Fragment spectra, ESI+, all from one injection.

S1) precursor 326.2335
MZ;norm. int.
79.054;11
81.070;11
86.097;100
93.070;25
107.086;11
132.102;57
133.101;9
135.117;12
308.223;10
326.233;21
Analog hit: JA-L-Ile | CCC=CCC1C(=O)CCC1CC(=O)NC(C(=O)O)C(C)CC | [M+H]+ | delta +2.0157 | +H2. 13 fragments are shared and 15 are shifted. So [M+H]+ of C18H31NO4. The link is tentative. Retention 323 s.
Peaks:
- 79.054 = C6H7+
- 81.070 = C6H9+
- 86.097 = C5H12N+
- 93.070 = C7H9+
- 107.086 = C8H11+
- 132.102 = C6H14NO2+
- 133.101 = C10H13+
- 135.117 = C10H15+
- 308.223 = C18H30NO3+
- 326.233 = precursor

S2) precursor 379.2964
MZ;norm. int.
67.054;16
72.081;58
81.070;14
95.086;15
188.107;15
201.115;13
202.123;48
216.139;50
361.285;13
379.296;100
Composition C22H39N2O3+; not identified further. Retention 325 s.
Peaks:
- 67.054 = C5H7+
- 72.081 = C4H10N+
- 81.070 = C6H9+
- 95.086 = C7H11+
- 188.107 = C12H14NO+
- 201.115 = C13H15NO+•
- 202.123 = C13H16NO+
- 361.285 = C22H37N2O2+
- 379.296 = precursor

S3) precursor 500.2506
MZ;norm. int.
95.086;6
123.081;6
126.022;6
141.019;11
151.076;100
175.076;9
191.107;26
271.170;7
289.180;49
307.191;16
Likely formula C24H34O10 ([M+NH4]+, ion C24H38NO10+). Retention 326 s.
Peaks:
- 95.086 = C7H11+
- 123.081 = C8H11O+
- 141.019 = C6H5O4+
- 151.076 = C9H11O2+
- 175.076 = C11H11O2+
- 191.107 = C12H15O2+
- 271.170 = C18H23O2+
- 289.180 = C18H25O3+
- 307.191 = C18H27O4+

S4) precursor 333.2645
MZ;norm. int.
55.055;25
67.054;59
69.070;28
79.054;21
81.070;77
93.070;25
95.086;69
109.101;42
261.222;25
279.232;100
Likely formula C18H36O5 ([M+H]+, ion C18H37O5+). Retention 326 s.
Candidates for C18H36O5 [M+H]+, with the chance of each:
- 5% CCCCCC(O)C(O)CC(O)CCCCCCCCC(=O)O (in silico)
- 4% 9,10,13-trihydroxystearic acid, CCCCCC(O)CCC(O)C(O)CCCCCCCC(=O)O
- 3% 9,12,13-trihydroxyoctadecanoic acid, CCCCCC(O)C(O)CCC(O)CCCCCCCC(=O)O (in silico)
- 88% not listed
Peaks:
- 55.055 = C4H7+
- 67.054 = C5H7+
- 69.070 = C5H9+
- 79.054 = C6H7+
- 81.070 = C6H9+
- 93.070 = C7H9+
- 95.086 = C7H11+
- 109.101 = C8H13+
- 261.222 = C18H29O+
- 279.232 = C18H31O2+

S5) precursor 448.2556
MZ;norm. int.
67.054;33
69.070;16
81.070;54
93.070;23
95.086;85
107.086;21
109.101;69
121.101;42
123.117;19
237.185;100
Likely formula C21H34O9 ([M+NH4]+, ion C21H38NO9+). Retention 327 s.
Peaks:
- 67.054 = C5H7+
- 69.070 = C5H9+
- 81.070 = C6H9+
- 93.070 = C7H9+
- 95.086 = C7H11+
- 107.086 = C8H11+
- 109.101 = C8H13+
- 121.101 = C9H13+
- 123.117 = C9H15+
- 237.185 = C15H25O2+

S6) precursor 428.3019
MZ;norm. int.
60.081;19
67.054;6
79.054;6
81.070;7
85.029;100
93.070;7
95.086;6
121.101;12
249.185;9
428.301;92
acylcarnitine; CAR 16:2;O2; C23H41NO6; [M+H]+. Retention 328 s.
Peaks:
- 60.081 = C3H10N+
- 67.054 = C5H7+
- 79.054 = C6H7+
- 81.070 = C6H9+
- 85.029 = C4H5O2+
- 93.070 = C7H9+
- 95.086 = C7H11+
- 121.101 = C9H13+
- 249.185 = C16H25O2+
- 428.301 = precursor

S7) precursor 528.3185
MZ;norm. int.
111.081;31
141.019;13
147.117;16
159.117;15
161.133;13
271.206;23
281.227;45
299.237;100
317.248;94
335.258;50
Likely formula C27H42O9 ([M+NH4]+, ion C27H46NO9+). Retention 328 s.
Candidates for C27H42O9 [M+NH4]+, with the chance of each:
- 10% 17alpha-hydroxypregnanolone glucuronide, CC(=O)C1(O)CCC2C3CCC4CC(OC5OC(C(=O)O)C(O)C(O)C5O)CCC4(C)C3CCC21C
- 90% not listed
Peaks:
- 111.081 = C7H11O+
- 141.019 = C6H5O4+
- 147.117 = C11H15+
- 159.117 = C12H15+
- 161.133 = C12H17+
- 271.206 = C19H27O+
- 281.227 = C21H29+
- 299.237 = C21H31O+
- 317.248 = C21H33O2+
- 335.258 = C21H35O3+

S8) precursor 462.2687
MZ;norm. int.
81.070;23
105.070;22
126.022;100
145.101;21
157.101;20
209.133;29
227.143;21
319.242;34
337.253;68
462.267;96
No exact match. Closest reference: Taurocholic acid, CC(CCC(=O)NCCS(=O)(=O)O)C1CCC2C3C(O)CC4CC(O)CCC4(C)C3CC(O)C12C ([M+H-2H2O]+ 480.2778), shifted by -18.0106 (-H2O). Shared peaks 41, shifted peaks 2. Ion formula C26H40NO4S+. The scaffold is a hypothesis. Retention 328 s.
Peaks:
- 81.070 = C6H9+
- 105.070 = C8H9+
- 126.022 = C2H8NO3S+
- 145.101 = C11H13+
- 157.101 = C12H13+
- 209.133 = C16H17+
- 319.242 = C24H31+
- 337.253 = C24H33O+
- 462.267 = precursor

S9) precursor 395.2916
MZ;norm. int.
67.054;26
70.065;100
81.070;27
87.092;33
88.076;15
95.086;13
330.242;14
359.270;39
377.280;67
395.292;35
Composition C22H39N2O4+; not identified further. Retention 329 s.
Peaks:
- 67.054 = C5H7+
- 70.065 = C4H8N+
- 81.070 = C6H9+
- 87.092 = C4H11N2+
- 88.076 = C4H10NO+
- 95.086 = C7H11+
- 359.270 = C22H35N2O2+
- 377.280 = C22H37N2O3+
- 395.292 = precursor

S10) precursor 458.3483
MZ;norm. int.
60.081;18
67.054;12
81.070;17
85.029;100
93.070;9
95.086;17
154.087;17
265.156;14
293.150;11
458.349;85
acylcarnitine; CAR 18:1;O2; C25H47NO6; [M+H]+. Retention 329 s.
Peaks:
- 60.081 = C3H10N+
- 67.054 = C5H7+
- 81.070 = C6H9+
- 85.029 = C4H5O2+
- 93.070 = C7H9+
- 95.086 = C7H11+
- 154.087 = C8H12NO2+
- 458.349 = precursor

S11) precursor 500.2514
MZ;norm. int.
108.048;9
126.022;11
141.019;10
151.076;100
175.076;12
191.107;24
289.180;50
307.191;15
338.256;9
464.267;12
Likely formula C24H34O10 ([M+NH4]+, ion C24H38NO10+). Retention 330 s.
Peaks:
- 141.019 = C6H5O4+
- 151.076 = C9H11O2+
- 175.076 = C11H11O2+
- 191.107 = C12H15O2+
- 289.180 = C18H25O3+
- 307.191 = C18H27O4+

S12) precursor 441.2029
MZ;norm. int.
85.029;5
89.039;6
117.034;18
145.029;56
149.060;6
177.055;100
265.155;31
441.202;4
[M+H]+ of C24H28N2O6. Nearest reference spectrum Diferuloyl putrescine, COc1cc(C=CC(=O)NCCCCNC(=O)C=Cc2ccc(O)c(OC)c2)ccc1O; the fit is partial, so an isomer is as likely. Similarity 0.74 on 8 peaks. Retention 330 s.
Peaks:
- 117.034 = C8H5O+
- 145.029 = C9H5O2+
- 149.060 = C9H9O2+
- 177.055 = C10H9O3+
- 265.155 = C14H21N2O3+
- 441.202 = precursor

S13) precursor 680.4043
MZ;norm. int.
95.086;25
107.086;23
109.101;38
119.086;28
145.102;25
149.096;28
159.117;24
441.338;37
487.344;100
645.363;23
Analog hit: Ilexhainanoside D | CC1(C)CCC2(C(=O)OC3OC(CO)C(O)C(O)C3O)CCC3(C)C(=CCC4C5(C)CCC(O)C(C)(C(=O)O)C5CCC43C)C2C1O | [M+NH4]+ | delta -2.0157 | -H2. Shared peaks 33, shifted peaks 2. Formula C36H54O11, [M+NH4]+. The link is tentative. Retention 331 s.
Peaks:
- 95.086 = C7H11+
- 107.086 = C8H11+
- 109.101 = C8H13+
- 119.086 = C9H11+
- 145.102 = C11H13+
- 159.117 = C12H15+

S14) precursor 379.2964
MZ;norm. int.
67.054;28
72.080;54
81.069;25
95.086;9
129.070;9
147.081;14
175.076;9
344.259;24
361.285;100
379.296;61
Likely formula C22H38N2O3 ([M+H]+, ion C22H39N2O3+). Retention 332 s.
Peaks:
- 67.054 = C5H7+
- 72.080 = C4H10N+
- 81.069 = C6H9+
- 95.086 = C7H11+
- 129.070 = C10H9+
- 147.081 = C10H11O+
- 175.076 = C11H11O2+
- 344.259 = C22H34NO2+
- 361.285 = C22H37N2O2+
- 379.296 = precursor

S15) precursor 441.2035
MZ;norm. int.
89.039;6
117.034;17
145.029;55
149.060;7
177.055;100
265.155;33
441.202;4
Tentative: Diferuloyl putrescine (C24H28N2O6, [M+H]+), COc1cc(C=CC(=O)NCCCCNC(=O)C=Cc2ccc(O)c(OC)c2)ccc1O, or a close isomer. Retention 334 s.
Peaks:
- 117.034 = C8H5O+
- 145.029 = C9H5O2+
- 149.060 = C9H9O2+
- 177.055 = C10H9O3+
- 265.155 = C14H21N2O3+
- 441.202 = precursor

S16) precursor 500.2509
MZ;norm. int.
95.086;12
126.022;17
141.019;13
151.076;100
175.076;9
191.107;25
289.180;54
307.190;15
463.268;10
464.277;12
Likely formula C24H34O10 ([M+NH4]+, ion C24H38NO10+). Retention 335 s.
Peaks:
- 95.086 = C7H11+
- 141.019 = C6H5O4+
- 151.076 = C9H11O2+
- 175.076 = C11H11O2+
- 191.107 = C12H15O2+
- 289.180 = C18H25O3+
- 307.190 = C18H27O4+

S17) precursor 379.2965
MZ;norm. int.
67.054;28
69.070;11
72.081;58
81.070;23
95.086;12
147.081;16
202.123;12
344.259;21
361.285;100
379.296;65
Likely formula C22H38N2O3 ([M+H]+, ion C22H39N2O3+). Retention 336 s.
Peaks:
- 67.054 = C5H7+
- 69.070 = C5H9+
- 72.081 = C4H10N+
- 81.070 = C6H9+
- 95.086 = C7H11+
- 147.081 = C10H11O+
- 202.123 = C13H16NO+
- 344.259 = C22H34NO2+
- 361.285 = C22H37N2O2+
- 379.296 = precursor

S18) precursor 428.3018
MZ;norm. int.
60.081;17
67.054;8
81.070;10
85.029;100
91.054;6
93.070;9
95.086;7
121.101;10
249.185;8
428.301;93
CAR 16:2;O2, C23H41NO6, [M+H]+; acylcarnitine by its class-specific fragments. Only the carbons, unsaturation and extra oxygens of the chain are known. Retention 336 s.
Peaks:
- 60.081 = C3H10N+
- 67.054 = C5H7+
- 81.070 = C6H9+
- 85.029 = C4H5O2+
- 91.054 = C7H7+
- 93.070 = C7H9+
- 95.086 = C7H11+
- 121.101 = C9H13+
- 249.185 = C16H25O2+
- 428.301 = precursor

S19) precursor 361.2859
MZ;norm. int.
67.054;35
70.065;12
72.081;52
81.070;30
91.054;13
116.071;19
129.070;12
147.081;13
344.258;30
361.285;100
Tentative composition C22H37N2O2+. Retention 336 s.
Peaks:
- 67.054 = C5H7+
- 70.065 = C4H8N+
- 72.081 = C4H10N+
- 81.070 = C6H9+
- 91.054 = C7H7+
- 116.071 = C5H10NO2+
- 129.070 = C10H9+
- 147.081 = C10H11O+
- 344.258 = C22H34NO2+
- 361.285 = precursor

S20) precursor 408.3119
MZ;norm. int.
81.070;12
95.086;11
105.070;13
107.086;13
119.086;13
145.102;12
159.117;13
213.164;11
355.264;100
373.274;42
Composition C24H42NO4+; not identified further. Retention 337 s.
Candidates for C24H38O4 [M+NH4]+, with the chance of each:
- 37% Apocholic acid, CC(CCC(=O)O)C1CCC2=C3CCC4CC(O)CCC4(C)C3CC(O)C21C
- 7% 7alpha-hydroxy-3-oxo-5beta-cholan-24-oate, CC(CCC(=O)O)C1CCC2C3C(O)CC4CC(=O)CCC4(C)C3CCC12C
- 56% not listed
Peaks:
- 81.070 = C6H9+
- 95.086 = C7H11+
- 105.070 = C8H9+
- 107.086 = C8H11+
- 119.086 = C9H11+
- 145.102 = C11H13+
- 159.117 = C12H15+
- 213.164 = C16H21+
- 355.264 = C24H35O2+
- 373.274 = C24H37O3+

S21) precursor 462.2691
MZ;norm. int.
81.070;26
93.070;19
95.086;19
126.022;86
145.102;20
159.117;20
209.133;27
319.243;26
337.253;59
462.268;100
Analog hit: Taurocholic acid | CC(CCC(=O)NCCS(=O)(=O)O)C1CCC2C3C(O)CC4CC(O)CCC4(C)C3CC(O)C12C | [M+H-2H2O]+ | delta -18.0106 | -H2O. 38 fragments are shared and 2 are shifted. Ion formula C26H40NO4S+. The scaffold is a hypothesis. Retention 338 s.
Peaks:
- 81.070 = C6H9+
- 93.070 = C7H9+
- 95.086 = C7H11+
- 126.022 = C2H8NO3S+
- 145.102 = C11H13+
- 159.117 = C12H15+
- 209.133 = C16H17+
- 319.243 = C24H31+
- 337.253 = C24H33O+
- 462.268 = precursor

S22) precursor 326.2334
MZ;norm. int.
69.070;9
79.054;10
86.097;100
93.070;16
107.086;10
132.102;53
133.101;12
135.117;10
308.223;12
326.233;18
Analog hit: JA-L-Ile | CCC=CCC1C(=O)CCC1CC(=O)NC(C(=O)O)C(C)CC | [M+H]+ | delta +2.0157 | +H2. (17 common, 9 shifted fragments) That gives C18H31NO4 ([M+H]+). The formula is firmer than the structure. Retention 339 s.
Peaks:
- 69.070 = C5H9+
- 79.054 = C6H7+
- 86.097 = C5H12N+
- 93.070 = C7H9+
- 107.086 = C8H11+
- 132.102 = C6H14NO2+
- 133.101 = C10H13+
- 135.117 = C10H15+
- 308.223 = C18H30NO3+
- 326.233 = precursor

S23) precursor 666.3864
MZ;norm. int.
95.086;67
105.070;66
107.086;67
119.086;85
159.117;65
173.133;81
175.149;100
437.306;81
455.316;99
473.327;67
Likely formula C35H52O11 ([M+NH4]+, ion C35H56NO11+). Retention 339 s.
Peaks:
- 95.086 = C7H11+
- 105.070 = C8H9+
- 107.086 = C8H11+
- 119.086 = C9H11+
- 159.117 = C12H15+
- 173.133 = C13H17+
- 175.149 = C13H19+
- 437.306 = C29H41O3+
- 455.316 = C29H43O4+
- 473.327 = C29H45O5+

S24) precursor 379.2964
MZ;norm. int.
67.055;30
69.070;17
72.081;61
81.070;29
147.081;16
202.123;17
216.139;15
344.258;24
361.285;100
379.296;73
Tentative composition C22H39N2O3+. Retention 340 s.
Peaks:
- 67.055 = C5H7+
- 69.070 = C5H9+
- 72.081 = C4H10N+
- 81.070 = C6H9+
- 147.081 = C10H11O+
- 202.123 = C13H16NO+
- 344.258 = C22H34NO2+
- 361.285 = C22H37N2O2+
- 379.296 = precursor

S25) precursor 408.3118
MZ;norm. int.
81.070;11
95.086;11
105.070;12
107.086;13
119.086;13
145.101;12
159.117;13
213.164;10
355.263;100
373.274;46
Composition C24H42NO4+; not identified further. Likely class: Steroids and steroid derivatives. Retention 340 s.
Candidates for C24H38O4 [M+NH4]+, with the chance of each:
- 37% Apocholic acid, CC(CCC(=O)O)C1CCC2=C3CCC4CC(O)CCC4(C)C3CC(O)C21C
- 7% 7alpha-hydroxy-3-oxo-5beta-cholan-24-oate, CC(CCC(=O)O)C1CCC2C3C(O)CC4CC(=O)CCC4(C)C3CCC12C
- 56% not listed
Peaks:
- 81.070 = C6H9+
- 95.086 = C7H11+
- 105.070 = C8H9+
- 107.086 = C8H11+
- 119.086 = C9H11+
- 145.101 = C11H13+
- 159.117 = C12H15+
- 213.164 = C16H21+
- 355.263 = C24H35O2+
- 373.274 = C24H37O3+

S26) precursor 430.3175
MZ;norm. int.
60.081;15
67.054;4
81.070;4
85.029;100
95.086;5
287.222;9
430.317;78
Level 3: CAR 16:1;O2 | C23H43NO6 | [M+H]+. Retention 341 s.
Peaks:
- 60.081 = C3H10N+
- 67.054 = C5H7+
- 81.070 = C6H9+
- 85.029 = C4H5O2+
- 95.086 = C7H11+
- 287.222 = C16H31O4+
- 430.317 = precursor

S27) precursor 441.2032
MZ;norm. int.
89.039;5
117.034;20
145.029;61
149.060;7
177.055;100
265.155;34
C24H28N2O6, [M+H]+: Diferuloyl putrescine or an isomer (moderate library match). COc1cc(C=CC(=O)NCCCCNC(=O)C=Cc2ccc(O)c(OC)c2)ccc1O. Retention 341 s.
Peaks:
- 117.034 = C8H5O+
- 145.029 = C9H5O2+
- 149.060 = C9H9O2+
- 177.055 = C10H9O3+
- 265.155 = C14H21N2O3+

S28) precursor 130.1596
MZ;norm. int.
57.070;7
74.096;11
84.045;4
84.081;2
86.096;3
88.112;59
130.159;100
Composition C8H20N+; not identified further. Retention 343 s.
Peaks:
- 57.070 = C4H9+
- 74.096 = C4H12N+
- 86.096 = C5H12N+
- 88.112 = C5H14N+
- 130.159 = precursor

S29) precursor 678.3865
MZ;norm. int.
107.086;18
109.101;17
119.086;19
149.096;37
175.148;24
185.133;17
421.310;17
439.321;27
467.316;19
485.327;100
Likely formula C36H52O11 ([M+NH4]+, ion C36H56NO11+). Retention 343 s.
Peaks:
- 107.086 = C8H11+
- 109.101 = C8H13+
- 119.086 = C9H11+
- 149.096 = C10H13O+
- 175.148 = C13H19+
- 185.133 = C14H17+
- 421.310 = C29H41O2+
- 439.321 = C29H43O3+
- 467.316 = C30H43O4+
- 485.327 = C30H45O5+

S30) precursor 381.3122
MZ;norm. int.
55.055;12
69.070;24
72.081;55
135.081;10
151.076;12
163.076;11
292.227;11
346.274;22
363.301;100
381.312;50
Tentative composition C22H41N2O3+. Retention 343 s.
Peaks:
- 55.055 = C4H7+
- 69.070 = C5H9+
- 72.081 = C4H10N+
- 135.081 = C9H11O+
- 151.076 = C9H11O2+
- 163.076 = C10H11O2+
- 292.227 = C18H30NO2+
- 346.274 = C22H36NO2+
- 363.301 = C22H39N2O2+
- 381.312 = precursor

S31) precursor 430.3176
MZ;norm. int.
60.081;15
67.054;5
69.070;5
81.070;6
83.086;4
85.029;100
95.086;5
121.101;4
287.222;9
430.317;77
CAR 16:1;O2, C23H43NO6, [M+H]+; acylcarnitine by its class-specific fragments. Retention 344 s.
Peaks:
- 60.081 = C3H10N+
- 67.054 = C5H7+
- 69.070 = C5H9+
- 81.070 = C6H9+
- 83.086 = C6H11+
- 85.029 = C4H5O2+
- 95.086 = C7H11+
- 121.101 = C9H13+
- 287.222 = C16H31O4+
- 430.317 = precursor

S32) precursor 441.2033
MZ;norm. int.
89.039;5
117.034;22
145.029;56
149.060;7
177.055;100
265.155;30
[M+H]+ of C24H28N2O6. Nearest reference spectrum Diferuloyl putrescine, c1(OC)cc(C=CC(=O)NCCCCNC(=O)C=Cc2ccc(O)c(OC)c2)ccc1O; the fit is partial, so an isomer is as likely. Retention 345 s.
Peaks:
- 117.034 = C8H5O+
- 145.029 = C9H5O2+
- 149.060 = C9H9O2+
- 177.055 = C10H9O3+
- 265.155 = C14H21N2O3+

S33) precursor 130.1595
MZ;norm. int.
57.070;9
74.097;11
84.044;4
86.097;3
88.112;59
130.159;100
Composition C8H20N+; not identified further. Retention 348 s.
Peaks:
- 57.070 = C4H9+
- 74.097 = C4H12N+
- 86.097 = C5H12N+
- 88.112 = C5H14N+
- 130.159 = precursor

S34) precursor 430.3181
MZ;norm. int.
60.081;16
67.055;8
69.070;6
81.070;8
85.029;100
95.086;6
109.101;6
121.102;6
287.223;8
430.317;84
acylcarnitine; CAR 16:1;O2; C23H43NO6; [M+H]+. Only the carbons, unsaturation and extra oxygens of the chain are known. Retention 348 s.
Peaks:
- 60.081 = C3H10N+
- 67.055 = C5H7+
- 69.070 = C5H9+
- 81.070 = C6H9+
- 85.029 = C4H5O2+
- 95.086 = C7H11+
- 109.101 = C8H13+
- 121.102 = C9H13+
- 287.223 = C16H31O4+
- 430.317 = precursor

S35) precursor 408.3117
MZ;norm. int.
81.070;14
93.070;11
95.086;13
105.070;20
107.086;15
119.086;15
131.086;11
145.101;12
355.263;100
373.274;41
Composition C24H42NO4+; not identified further. Likely class: Steroids and steroid derivatives. Retention 349 s.
Peaks:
- 81.070 = C6H9+
- 93.070 = C7H9+
- 95.086 = C7H11+
- 105.070 = C8H9+
- 107.086 = C8H11+
- 119.086 = C9H11+
- 131.086 = C10H11+
- 145.101 = C11H13+
- 355.263 = C24H35O2+
- 373.274 = C24H37O3+

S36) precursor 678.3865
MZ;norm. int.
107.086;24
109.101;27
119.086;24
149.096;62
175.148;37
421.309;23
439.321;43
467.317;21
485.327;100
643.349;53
Likely formula C36H52O11 ([M+NH4]+, ion C36H56NO11+). Retention 350 s.
Peaks:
- 107.086 = C8H11+
- 109.101 = C8H13+
- 119.086 = C9H11+
- 149.096 = C10H13O+
- 175.148 = C13H19+
- 421.309 = C29H41O2+
- 439.321 = C29H43O3+
- 467.317 = C30H43O4+
- 485.327 = C30H45O5+
- 643.349 = C36H51O10+

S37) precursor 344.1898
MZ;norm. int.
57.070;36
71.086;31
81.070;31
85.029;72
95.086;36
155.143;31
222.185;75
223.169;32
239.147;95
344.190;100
Likely formula C17H29NO4S ([M+H]+, ion C17H30NO4S+). Likely class: Carboxylic acids and derivatives. Retention 351 s.
Peaks:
- 57.070 = C4H9+
- 71.086 = C5H11+
- 81.070 = C6H9+
- 85.029 = C4H5O2+
- 95.086 = C7H11+
- 155.143 = C10H19O+
- 222.185 = C14H24NO+
- 223.169 = C14H23O2+
- 239.147 = C14H23OS+
- 344.190 = precursor

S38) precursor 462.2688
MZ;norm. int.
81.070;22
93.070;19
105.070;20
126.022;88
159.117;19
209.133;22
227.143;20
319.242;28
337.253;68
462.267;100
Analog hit: (((7a,12b)-7,12-dihydroxy-24-oxocholan-24-yl)amino)ethanesulfonic acid | CC(CCC(=O)NCCS(=O)(=O)O)C1CCC2C3C(O)CC4CCCCC4(C)C3CC(O)C12C | [M+H-2H2O]+ | delta -2.0157 | -H2. 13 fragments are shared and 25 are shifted. Ion formula C26H40NO4S+. Treat the relationship as a lead only. Retention 351 s.
Peaks:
- 81.070 = C6H9+
- 93.070 = C7H9+
- 105.070 = C8H9+
- 126.022 = C2H8NO3S+
- 159.117 = C12H15+
- 209.133 = C16H17+
- 227.143 = C16H19O+
- 319.242 = C24H31+
- 337.253 = C24H33O+
- 462.267 = precursor

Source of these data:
Organism: Mus musculus
MS platform: Q Exactive
Study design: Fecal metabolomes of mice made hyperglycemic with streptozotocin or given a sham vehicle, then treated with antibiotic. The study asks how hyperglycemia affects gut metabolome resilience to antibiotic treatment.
Method: Q Exactive
Strain: C57BL/6J
Material: feces
Dataset: Hyperglycemic Gut Antibiotic Resilience
MassIVE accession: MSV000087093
